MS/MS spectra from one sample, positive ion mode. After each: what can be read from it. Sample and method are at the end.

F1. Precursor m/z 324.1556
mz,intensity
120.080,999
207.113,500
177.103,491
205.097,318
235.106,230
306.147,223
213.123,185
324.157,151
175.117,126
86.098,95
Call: Tentative composition C15H22N3O5+. (p = 0.59). Elutes at 117 s.
Fragment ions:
- 120.080: C8H10N+
- 177.103: C10H13N2O+
- 205.097: C11H13N2O2+
- 207.113: C11H15N2O2+
- 213.123: C10H17N2O3+
- 306.147: C15H20N3O4+
- 324.157: C15H22N3O5+ (precursor)
Structure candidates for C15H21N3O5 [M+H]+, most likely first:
- Ser-Phe-Ala, CC(NC(=O)C(Cc1ccccc1)NC(=O)C(N)CO)C(=O)O: 14%
- Phe-Ser-Ala, CC(NC(=O)C(CO)NC(=O)C(N)Cc1ccccc1)C(=O)O: 12%
- Gly-Phe-Thr, CC(O)C(NC(=O)C(Cc1ccccc1)NC(=O)CN)C(=O)O: 7%
- Phe-Gly-Thr, CC(O)C(NC(=O)CNC(=O)C(N)Cc1ccccc1)C(=O)O: 5%
- other: 62%

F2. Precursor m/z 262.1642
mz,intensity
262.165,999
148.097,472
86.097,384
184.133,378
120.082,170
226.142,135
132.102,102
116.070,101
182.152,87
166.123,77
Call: C12H24NO5+; most likely C12H23NO5 as [M+H]+. No structure assigned. (p = 0.96). Elutes at 138 s.
Fragment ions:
- 86.097: C5H12N+
- 116.070: C5H10NO2+
- 132.102: C6H14NO2+
- 148.097: C6H14NO3+
- 166.123: C10H16NO+
- 184.133: C10H18NO2+
- 262.165: C12H24NO5+ (precursor)

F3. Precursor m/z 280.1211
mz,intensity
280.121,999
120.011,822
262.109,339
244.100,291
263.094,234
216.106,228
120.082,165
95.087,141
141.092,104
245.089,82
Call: C11H22NO5S+; most likely C11H21NO5S as [M+H]+. No structure assigned. (p = 0.95). Elutes at 146 s.
Fragment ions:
- 120.011: C3H6NO2S+
- 120.082: C8H10N+
- 141.092: C8H13O2+
- 216.106: C10H18NO2S+
- 244.100: C11H18NO3S+
- 263.094: C11H19O5S+
- 280.121: C11H22NO5S+ (precursor)
Structure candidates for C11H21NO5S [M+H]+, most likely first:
- CCCCCC(O)C(SCC(N)C(=O)O)C(=O)O (in silico): 15%
- other: 85%

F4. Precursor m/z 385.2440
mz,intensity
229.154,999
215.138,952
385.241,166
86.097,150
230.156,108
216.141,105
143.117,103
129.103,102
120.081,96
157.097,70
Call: C18H33N4O5+; most likely C18H32N4O5 as [M+H]+. No structure assigned. (p = 0.91). Elutes at 154 s.
Fragment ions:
- 86.097: C5H12N+
- 120.081: C8H10N+
- 129.103: C6H13N2O+
- 157.097: C7H13N2O2+
- 215.138: C10H19N2O3+
- 229.154: C11H21N2O3+
- 385.241: C18H33N4O5+ (precursor)

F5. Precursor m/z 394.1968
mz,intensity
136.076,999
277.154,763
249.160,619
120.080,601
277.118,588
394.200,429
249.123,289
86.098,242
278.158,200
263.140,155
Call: C19H28N3O6+; most likely C19H27N3O6 as [M+H]+. No structure assigned. (p = 0.96). Elutes at 160 s.
Fragment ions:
- 120.080: C8H10N+
- 136.076: C8H10NO+
- 249.123: C13H17N2O3+
- 249.160: C14H21N2O2+
- 263.140: C14H19N2O3+
- 277.118: C14H17N2O4+
- 277.154: C15H21N2O3+
- 394.200: C19H28N3O6+ (precursor)

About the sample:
Organism: Mus musculus
Acquired on: maXis
Preparation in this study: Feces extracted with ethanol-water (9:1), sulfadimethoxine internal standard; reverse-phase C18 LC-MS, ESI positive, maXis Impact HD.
Antibiotics: none
Method: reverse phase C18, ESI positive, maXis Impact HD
Health: obese only
Strain: C57Bl/6
Time: 6 months
Material: feces
Extract: ethanol-water (9:1)
Genotype: wild type
Treatment: high-fat diet
Project: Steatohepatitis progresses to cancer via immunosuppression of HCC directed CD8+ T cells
